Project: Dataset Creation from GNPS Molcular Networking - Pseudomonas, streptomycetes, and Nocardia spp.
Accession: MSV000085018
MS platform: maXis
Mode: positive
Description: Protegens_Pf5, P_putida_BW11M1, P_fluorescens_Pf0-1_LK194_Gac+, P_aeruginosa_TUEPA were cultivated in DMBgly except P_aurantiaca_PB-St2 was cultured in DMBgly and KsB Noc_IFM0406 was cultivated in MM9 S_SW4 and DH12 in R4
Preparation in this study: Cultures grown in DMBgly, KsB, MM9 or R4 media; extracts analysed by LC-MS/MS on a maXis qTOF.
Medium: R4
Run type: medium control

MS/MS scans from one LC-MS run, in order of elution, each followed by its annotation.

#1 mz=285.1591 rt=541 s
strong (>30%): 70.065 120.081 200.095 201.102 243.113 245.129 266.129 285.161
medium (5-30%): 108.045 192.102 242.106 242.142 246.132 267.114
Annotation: Likely formula C17H20N2O2 ([M+H]+, ion C17H21N2O2+).
Peaks: 70.065: C4H8N+; 108.045: C6H6NO+; 120.081: C8H10N+; 192.102: C11H14NO2+ loss of C6H7N; 200.095: C12H12N2O+•; 201.102: C12H13N2O+ loss of C5H8O; 242.106: C14H14N2O2+•; 242.142: C15H18N2O+•; 243.113: C14H15N2O2+ loss of C3H6; 245.129: C14H17N2O2+ loss of C3H4; 285.161: precursor

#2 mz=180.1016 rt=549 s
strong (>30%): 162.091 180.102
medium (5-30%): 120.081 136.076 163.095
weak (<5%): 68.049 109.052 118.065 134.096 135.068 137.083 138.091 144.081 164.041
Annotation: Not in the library, but it fragments like 5-acetyl-2,6-dimethyl-2,3-dihydro-1H-pyridin-4-one (CC(=O)C1=C(C)NC(C)CC1=O) offset by +12.0000 = +C. So [M+H]+ of C10H13NO2. The link is tentative.
Peaks: 118.065: C8H8N+ loss of C2H6O2; 120.081: C8H10N+ loss of C2H4O2; 134.096: C9H12N+ loss of CH2O2; 138.091: C8H12NO+ loss of C2H2O; 144.081: C10H10N+ loss of 2 H2O; 162.091: C10H12NO+ loss of H2O; 180.102: precursor

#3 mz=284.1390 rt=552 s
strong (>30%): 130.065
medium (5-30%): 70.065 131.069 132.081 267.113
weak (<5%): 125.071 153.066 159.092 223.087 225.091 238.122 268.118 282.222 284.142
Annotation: Level 3: C16H17N3O2 | [M+H]+ | cyclo(L-Trp-L-Pro) or isomer | O=C1NC(Cc2c[nH]c3ccccc23)C(=O)N2CCCC12.
Peaks: 125.071: C6H9N2O+; 130.065: C9H8N+; 132.081: C9H10N+; 153.066: C7H9N2O2+; 159.092: C10H11N2+; 284.142: precursor

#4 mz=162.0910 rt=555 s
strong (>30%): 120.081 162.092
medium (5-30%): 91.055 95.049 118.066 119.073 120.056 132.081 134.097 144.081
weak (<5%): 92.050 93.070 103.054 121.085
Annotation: Composition C10H12NO+; not identified further.
Peaks: 91.055: C7H7+ loss of C3H5NO; 92.050: C6H6N+ loss of C4H6O; 93.070: C7H9+ loss of C3H3NO; 95.049: C6H7O+ loss of C4H5N; 103.054: C8H7+ loss of C2H5NO; 118.066: C8H8N+ loss of C2H4O; 119.073: C8H9N+•; 120.081: C8H10N+ loss of C2H2O; 132.081: C9H10N+ loss of CH2O; 134.097: C9H12N+ loss of CO; 144.081: C10H10N+ loss of H2O; 162.092: precursor

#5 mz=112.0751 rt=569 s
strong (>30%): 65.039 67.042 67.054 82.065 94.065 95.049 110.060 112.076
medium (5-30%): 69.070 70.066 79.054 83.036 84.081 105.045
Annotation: Composition C6H10NO+; not identified further.
Peaks: 65.039: C5H5+ loss of CH5NO; 67.054: C5H7+ loss of CH3NO; 69.070: C5H9+ loss of HNCO; 70.066: C4H8N+ loss of C2H2O; 82.065: C5H8N+ loss of CH2O; 84.081: C5H10N+ loss of CO; 94.065: C6H8N+ loss of H2O; 95.049: C6H7O+ loss of NH3; 112.076: precursor

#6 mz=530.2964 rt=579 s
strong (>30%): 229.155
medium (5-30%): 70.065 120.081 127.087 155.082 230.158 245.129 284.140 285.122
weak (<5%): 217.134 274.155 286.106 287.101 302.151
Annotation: Likely formula C27H39N5O6 ([M+H]+, ion C27H40N5O6+).
Peaks: 70.065: C4H8N+; 120.081: C8H10N+; 127.087: C6H11N2O+; 155.082: C7H11N2O2+; 217.134: C13H17N2O+; 229.155: C11H21N2O3+; 245.129: C14H17N2O2+; 284.140: C16H18N3O2+
Ranked candidates for C27H39N5O6 [M+H]+: CCC(C)C(NC(=O)C1CCCN1C(=O)C(Cc1ccccc1)NC(=O)C1CCCN1C(=O)CN)C(=O)O (49%); CC(C)CC(NC(=O)C1CCCN1C(=O)C(Cc1ccccc1)NC(=O)C1CCCN1C(=O)CN)C(=O)O (21%); not listed (30%)

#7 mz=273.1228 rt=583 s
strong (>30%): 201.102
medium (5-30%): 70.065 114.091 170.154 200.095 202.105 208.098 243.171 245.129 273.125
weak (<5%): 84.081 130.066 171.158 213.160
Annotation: Likely formula C15H16N2O3 ([M+H]+, ion C15H17N2O3+).
Peaks: 70.065: C4H8N+; 84.081: C5H10N+; 114.091: C6H12NO+; 130.066: C9H8N+; 201.102: C12H13N2O+ loss of C3H4O2; 208.098: C11H14NO3+ loss of C4H3N; 245.129: C14H17N2O2+ loss of CO; 273.125: precursor
Ranked candidates for C15H16N2O3 [M+H]+: O=C(O)C1CC2CCCN2C12C(=O)Nc1ccccc12 (21%); CC1C(=O)N2CCCC2C2(O)c3ccccc3C(=O)N12 (4%); O=C(C=C1Nc2ccccc2C(=O)N2CCCC12)CO (in silico) (4%); CC(=O)CN1C(=O)C2CCCN2C(=O)c2ccccc21 (3%); not listed (68%)

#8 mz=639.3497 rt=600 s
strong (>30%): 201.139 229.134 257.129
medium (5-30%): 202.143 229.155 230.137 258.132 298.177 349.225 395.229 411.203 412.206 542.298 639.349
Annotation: Likely formula C33H46N6O7 ([M+H]+, ion C33H47N6O7+).
Peaks: 201.139: C13H17N2+; 229.134: C14H17N2O+; 229.155: C11H21N2O3+; 257.129: C15H17N2O2+; 298.177: C14H24N3O4+; 395.229: C19H31N4O5+; 411.203: C22H27N4O4+; 542.298: C28H40N5O6+ loss of C5H7NO; 639.349: precursor

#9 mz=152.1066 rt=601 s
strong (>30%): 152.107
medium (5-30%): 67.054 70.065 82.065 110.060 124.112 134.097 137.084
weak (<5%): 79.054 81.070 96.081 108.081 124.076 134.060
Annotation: Composition C9H14NO+; not identified further.
Peaks: 67.054: C5H7+ loss of C4H7NO; 70.065: C4H8N+ loss of C5H6O; 79.054: C6H7+ loss of C3H7NO; 81.070: C6H9+ loss of C3H5NO; 82.065: C5H8N+ loss of C4H6O; 96.081: C6H10N+ loss of C3H4O; 108.081: C7H10N+ loss of C2H4O; 110.060: C6H8NO+ loss of C3H6; 124.076: C7H10NO+ loss of C2H4; 124.112: C8H14N+ loss of CO; 134.097: C9H12N+ loss of H2O; 137.084: C8H11NO+•; 152.107: precursor

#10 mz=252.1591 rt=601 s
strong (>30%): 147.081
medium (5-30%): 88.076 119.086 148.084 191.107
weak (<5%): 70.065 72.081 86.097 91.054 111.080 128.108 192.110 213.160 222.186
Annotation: Likely formula C14H21NO3 ([M+H]+, ion C14H22NO3+). Class: Benzene and substituted derivatives.
Peaks: 70.065: C4H8N+; 88.076: C4H10NO+; 119.086: C9H11+; 147.081: C10H11O+; 191.107: C12H15O2+ loss of C2H7NO
Ranked candidates for C14H21NO3 [M+H]+: N,N-bis(2-hydroxyethyl)-2,4,6-trimethylbenzamide, Cc1cc(C)c(C(=O)N(CCO)CCO)c(C)c1 (40%); not listed (60%)

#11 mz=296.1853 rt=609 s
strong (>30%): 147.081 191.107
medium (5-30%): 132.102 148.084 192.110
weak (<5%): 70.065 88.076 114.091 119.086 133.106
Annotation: Likely formula C16H25NO4 ([M+H]+, ion C16H26NO4+).
Peaks: 119.086: C9H11+; 132.102: C6H14NO2+; 147.081: C10H11O+; 191.107: C12H15O2+
Ranked candidates for C16H25NO4 [M+H]+: Cc1cc(C)c(C(=O)OCCN(CCO)CCO)c(C)c1 (in silico) (19%); not listed (81%)

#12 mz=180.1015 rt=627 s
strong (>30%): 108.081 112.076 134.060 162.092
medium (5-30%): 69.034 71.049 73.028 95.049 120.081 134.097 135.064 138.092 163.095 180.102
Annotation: Composition C10H14NO2+; not identified further.
Peaks: 69.034: C4H5O+; 71.049: C4H7O+; 73.028: C3H5O2+; 95.049: C6H7O+ loss of C4H7NO; 108.081: C7H10N+ loss of C3H4O2; 112.076: C6H10NO+ loss of C4H4O; 120.081: C8H10N+ loss of C2H4O2; 134.060: C8H8NO+ loss of C2H6O; 134.097: C9H12N+ loss of CH2O2; 138.092: C8H12NO+ loss of C2H2O; 162.092: C10H12NO+ loss of H2O; 180.102: precursor

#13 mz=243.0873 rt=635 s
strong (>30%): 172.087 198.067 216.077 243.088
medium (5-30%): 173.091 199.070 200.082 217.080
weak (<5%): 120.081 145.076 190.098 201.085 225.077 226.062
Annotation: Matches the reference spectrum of lumichrome. Formula C12H10N4O2, ion [M+H]+, structure Cc1cc2nc3nc(O)nc(O)c3nc2cc1C.
Peaks: 145.076: C9H9N2+ loss of C3H2N2O2; 172.087: C10H10N3+ loss of C2HNO2; 198.067: C11H8N3O+ loss of CH3NO; 200.082: C11H10N3O+ loss of HNCO; 216.077: C11H10N3O2+ loss of HCN; 225.077: C12H9N4O+ loss of H2O; 243.088: precursor

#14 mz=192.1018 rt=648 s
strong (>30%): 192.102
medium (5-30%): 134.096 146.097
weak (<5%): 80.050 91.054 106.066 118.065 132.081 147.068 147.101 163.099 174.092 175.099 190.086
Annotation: Composition C11H14NO2+; not identified further.
Peaks: 80.050: C5H6N+; 91.054: C7H7+; 106.066: C7H8N+ loss of C4H6O2; 118.065: C8H8N+ loss of C3H6O2; 132.081: C9H10N+ loss of C2H4O2; 134.096: C9H12N+ loss of C2H2O2; 146.097: C10H12N+ loss of CH2O2; 174.092: C11H12NO+ loss of H2O; 175.099: C11H13NO+•; 192.102: precursor

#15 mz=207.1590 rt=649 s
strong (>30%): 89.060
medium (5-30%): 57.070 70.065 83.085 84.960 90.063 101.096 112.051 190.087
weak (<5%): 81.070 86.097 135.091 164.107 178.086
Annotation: Likely formula C10H22O4 ([M+H]+, ion C10H23O4+).
Peaks: 57.070: C4H9+; 83.085: C6H11+; 89.060: C4H9O2+; 101.096: C6H13O+

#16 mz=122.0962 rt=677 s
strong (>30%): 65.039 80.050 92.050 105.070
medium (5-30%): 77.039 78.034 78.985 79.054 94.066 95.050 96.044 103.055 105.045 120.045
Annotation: Likely formula C8H11N ([M+H]+, ion C8H12N+).
Peaks: 65.039: C5H5+ loss of C3H7N; 77.039: C6H5+ loss of C2H7N; 78.034: C5H4N+ loss of C3H8; 79.054: C6H7+ loss of C2H5N; 80.050: C5H6N+ loss of C3H6; 92.050: C6H6N+ loss of C2H6; 94.066: C6H8N+ loss of C2H4; 105.070: C8H9+ loss of NH3

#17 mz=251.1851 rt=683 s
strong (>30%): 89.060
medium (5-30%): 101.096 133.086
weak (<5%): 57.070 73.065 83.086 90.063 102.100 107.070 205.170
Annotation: Putatively Tetraethyleneglycol monobutyl ether (C12H26O5, [M+H]+): CCCCOCCOCCOCCOCCO.
Peaks: 57.070: C4H9+; 73.065: C4H9O+; 83.086: C6H11+; 89.060: C4H9O2+; 101.096: C6H13O+; 107.070: C4H11O3+; 133.086: C6H13O3+

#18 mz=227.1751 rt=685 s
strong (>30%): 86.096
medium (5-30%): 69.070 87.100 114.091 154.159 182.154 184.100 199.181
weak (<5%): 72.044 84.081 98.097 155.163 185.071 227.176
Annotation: Composition C12H23N2O2+; not identified further.
Peaks: 69.070: C5H9+; 86.096: C5H12N+; 98.097: C6H12N+; 114.091: C6H12NO+; 154.159: C10H20N+ loss of C2H3NO2; 182.154: C11H20NO+ loss of CH3NO; 199.181: C11H23N2O+ loss of CO; 227.176: precursor

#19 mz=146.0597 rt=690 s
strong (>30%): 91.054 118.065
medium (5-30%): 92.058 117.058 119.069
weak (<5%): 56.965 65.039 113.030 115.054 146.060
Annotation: Composition C9H8NO+; not identified further.
Peaks: 91.054: C7H7+ loss of C2HNO; 117.058: C8H7N+•; 118.065: C8H8N+ loss of CO; 146.060: precursor

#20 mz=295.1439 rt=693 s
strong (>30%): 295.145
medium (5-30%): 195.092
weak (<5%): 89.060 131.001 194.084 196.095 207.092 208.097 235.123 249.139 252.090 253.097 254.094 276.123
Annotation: Likely formula C18H18N2O2 ([M+H]+, ion C18H19N2O2+).
Peaks: 195.092: C13H11N2+; 207.092: C14H11N2+ loss of C4H8O2; 235.123: C16H15N2+ loss of C2H4O2; 249.139: C17H17N2+ loss of CH2O2; 252.090: C15H12N2O2+•; 253.097: C15H13N2O2+ loss of C3H6; 295.145: precursor
Ranked candidates for C18H18N2O2 [M+H]+: 2-(acridin-9-ylamino)-3-methylbutanoic acid, CC(C)C(Nc1c2ccccc2nc2ccccc12)C(=O)O (28%); not listed (72%)

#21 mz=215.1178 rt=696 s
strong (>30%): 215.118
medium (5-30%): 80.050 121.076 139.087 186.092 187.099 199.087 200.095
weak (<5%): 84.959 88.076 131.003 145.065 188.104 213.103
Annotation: Likely formula C13H14N2O ([M+H]+, ion C13H15N2O+).
Peaks: 80.050: C5H6N+; 88.076: C4H10NO+; 121.076: C7H9N2+ loss of C6H6O; 139.087: C7H11N2O+ loss of C6H4; 145.065: C10H9O+ loss of C3H6N2; 186.092: C12H12NO+ loss of CH3N; 187.099: C12H13NO+•; 199.087: C12H11N2O+ loss of CH4; 200.095: C12H12N2O+•; 215.118: precursor

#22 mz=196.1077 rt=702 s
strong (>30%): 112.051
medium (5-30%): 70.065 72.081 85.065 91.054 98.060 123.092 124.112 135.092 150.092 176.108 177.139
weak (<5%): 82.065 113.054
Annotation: Likely formula C9H13N3O2 ([M+H]+, ion C9H14N3O2+).
Peaks: 70.065: C4H8N+; 72.081: C4H10N+; 82.065: C5H8N+; 85.065: C5H9O+; 91.054: C7H7+; 98.060: C5H8NO+ loss of C4H6N2O; 112.051: C4H6N3O+ loss of C5H8O; 123.092: C7H11N2+ loss of C2H3NO2; 124.112: C8H14N+ loss of CN2O2; 135.092: C8H11N2+ loss of CH3NO2
Ranked candidates for C9H13N3O2 [M+H]+: 4-amino-1-(5-methyloxolan-2-yl)pyrimidin-2-one, CC1CCC(n2ccc(N)nc2=O)O1 (35%); 4-amino-1-(oxan-2-yl)pyrimidin-2-one, Nc1ccn(C2CCCCO2)c(=O)n1 (16%); not listed (49%)

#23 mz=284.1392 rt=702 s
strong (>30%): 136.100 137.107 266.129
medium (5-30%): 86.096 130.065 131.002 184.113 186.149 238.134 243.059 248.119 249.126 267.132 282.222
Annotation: Likely formula C16H17N3O2 ([M+H]+, ion C16H18N3O2+).
Peaks: 86.096: C5H12N+; 130.065: C9H8N+; 136.100: C8H12N2+•; 137.107: C8H13N2+; 184.113: C13H14N+; 238.134: C15H16N3+ loss of CH2O2; 248.119: C16H14N3+ loss of 2 H2O; 249.126: C16H15N3+•; 266.129: C16H16N3O+ loss of H2O
Ranked candidates for C16H17N3O2 [M+H]+: Cc1nc(C)c(CC2(O)C(=O)Nc3ccccc32)nc1C (in silico) (19%); not listed (81%)

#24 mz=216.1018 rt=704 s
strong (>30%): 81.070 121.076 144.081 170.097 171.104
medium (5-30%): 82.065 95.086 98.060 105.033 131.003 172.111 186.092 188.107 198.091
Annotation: Likely formula C13H13NO2 ([M+H]+, ion C13H14NO2+).
Peaks: 81.070: C6H9+; 82.065: C5H8N+; 95.086: C7H11+; 98.060: C5H8NO+; 105.033: C7H5O+; 144.081: C10H10N+ loss of C3H4O2; 170.097: C12H12N+ loss of CH2O2; 171.104: C12H13N+•; 186.092: C12H12NO+ loss of CH2O; 188.107: C12H14NO+ loss of CO; 198.091: C13H12NO+ loss of H2O
Ranked candidates for C13H13NO2 [M+H]+: 2,3,4,9-tetrahydro-1H-carbazole-3-carboxylic acid, O=C(O)C1CCc2[nH]c3ccccc3c2C1 (6%); 2-(4-pyrrol-1-ylphenyl)propanoic acid, CC(C(=O)O)c1ccc(-n2cccc2)cc1 (4%); not listed (90%)

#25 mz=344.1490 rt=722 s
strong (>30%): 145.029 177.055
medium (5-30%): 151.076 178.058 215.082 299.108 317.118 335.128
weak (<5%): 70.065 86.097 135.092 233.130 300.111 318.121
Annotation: Composition C19H22NO5+; not identified further.
Peaks: 70.065: C4H8N+; 86.097: C5H12N+; 145.029: C9H5O2+; 151.076: C9H11O2+; 177.055: C10H9O3+

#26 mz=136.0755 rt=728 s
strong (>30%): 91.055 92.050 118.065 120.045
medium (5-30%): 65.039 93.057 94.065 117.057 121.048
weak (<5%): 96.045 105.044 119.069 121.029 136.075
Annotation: Composition C8H10NO+; not identified further.
Peaks: 65.039: C5H5+ loss of C3H5NO; 91.055: C7H7+ loss of CH3NO; 92.050: C6H6N+ loss of C2H4O; 94.065: C6H8N+ loss of C2H2O; 96.045: C5H6NO+ loss of C3H4; 118.065: C8H8N+ loss of H2O; 120.045: C7H6NO+ loss of CH4; 136.075: precursor

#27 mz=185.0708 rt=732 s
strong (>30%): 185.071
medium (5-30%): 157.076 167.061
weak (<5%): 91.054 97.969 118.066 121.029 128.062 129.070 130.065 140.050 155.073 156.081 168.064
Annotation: Likely formula C11H8N2O ([M+H]+, ion C11H9N2O+).
Peaks: 91.054: C7H7+ loss of C4H2N2O; 118.066: C8H8N+ loss of C3HNO; 129.070: C10H9+ loss of CN2O; 130.065: C9H8N+ loss of C2HNO; 140.050: C10H6N+ loss of CH3NO; 157.076: C10H9N2+ loss of CO; 167.061: C11H7N2+ loss of H2O; 185.071: precursor

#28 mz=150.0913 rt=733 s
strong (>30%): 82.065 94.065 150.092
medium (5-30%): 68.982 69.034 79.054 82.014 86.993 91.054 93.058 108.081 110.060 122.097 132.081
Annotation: Composition C9H12NO+; not identified further.
Peaks: 69.034: C4H5O+ loss of C5H7N; 79.054: C6H7+ loss of C3H5NO; 82.065: C5H8N+ loss of C4H4O; 91.054: C7H7+ loss of C2H5NO; 93.058: C6H7N+•; 94.065: C6H8N+ loss of C3H4O; 108.081: C7H10N+ loss of C2H2O; 110.060: C6H8NO+ loss of C3H4; 122.097: C8H12N+ loss of CO; 132.081: C9H10N+ loss of H2O; 150.092: precursor

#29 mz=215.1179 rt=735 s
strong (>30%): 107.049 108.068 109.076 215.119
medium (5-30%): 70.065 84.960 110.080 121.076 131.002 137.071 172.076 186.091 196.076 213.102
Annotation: Likely formula C13H14N2O ([M+H]+, ion C13H15N2O+).
Peaks: 70.065: C4H8N+; 107.049: C7H7O+; 108.068: C6H8N2+•; 109.076: C6H9N2+; 121.076: C7H9N2+ loss of C6H6O; 137.071: C7H9N2O+ loss of C6H6; 172.076: C11H10NO+ loss of C2H5N; 186.091: C12H12NO+ loss of CH3N; 215.119: precursor

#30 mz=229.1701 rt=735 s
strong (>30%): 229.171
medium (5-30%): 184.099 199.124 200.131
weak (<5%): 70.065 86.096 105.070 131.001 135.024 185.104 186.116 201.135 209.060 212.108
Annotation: Likely formula C15H20N2 ([M+H]+, ion C15H21N2+). Class: Quinolines and derivatives.
Peaks: 70.065: C4H8N+; 86.096: C5H12N+; 105.070: C8H9+; 186.116: C12H14N2+•; 199.124: C13H15N2+ loss of C2H6; 200.131: C13H16N2+•; 229.171: precursor
Ranked candidates for C15H20N2 [M+H]+: GNF-Pf-3651, CCCc1c(CC)c(=N)c2ccccc2n1C (35%); not listed (65%)

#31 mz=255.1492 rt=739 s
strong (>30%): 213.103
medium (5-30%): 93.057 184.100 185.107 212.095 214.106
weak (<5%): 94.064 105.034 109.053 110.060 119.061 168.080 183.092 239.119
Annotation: Composition C16H19N2O+; not identified further.
Peaks: 93.057: C6H7N+•; 184.100: C12H12N2+•; 185.107: C12H13N2+ loss of C4H6O; 212.095: C13H12N2O+•; 213.103: C13H13N2O+ loss of C3H6

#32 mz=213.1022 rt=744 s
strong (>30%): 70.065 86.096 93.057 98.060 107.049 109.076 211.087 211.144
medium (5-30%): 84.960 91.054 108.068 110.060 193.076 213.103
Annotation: Best ion formula, uncertain: C13H13N2O+.
Peaks: 70.065: C4H8N+; 91.054: C7H7+; 93.057: C6H7N+•; 98.060: C5H8NO+; 107.049: C7H7O+; 108.068: C6H8N2+•; 109.076: C6H9N2+; 110.060: C6H8NO+; 213.103: precursor

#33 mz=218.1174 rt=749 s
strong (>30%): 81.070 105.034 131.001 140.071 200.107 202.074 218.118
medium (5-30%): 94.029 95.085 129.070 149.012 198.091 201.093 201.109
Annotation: Composition C13H16NO2+; not identified further.
Peaks: 81.070: C6H9+; 94.029: C5H4NO+; 95.085: C7H11+; 105.034: C7H5O+; 129.070: C10H9+ loss of C3H7NO2; 140.071: C7H10NO2+ loss of C6H6; 200.107: C13H14NO+ loss of H2O; 218.118: precursor
Ranked candidates for C13H15NO2 [M+H]+: Securinine, O=C1C=C2C=CC3CC2(O1)C1CCCCN31 (26%); Fenimide, CCC1C(=O)NC(=O)C1(C)c1ccccc1 (14%); not listed (60%)
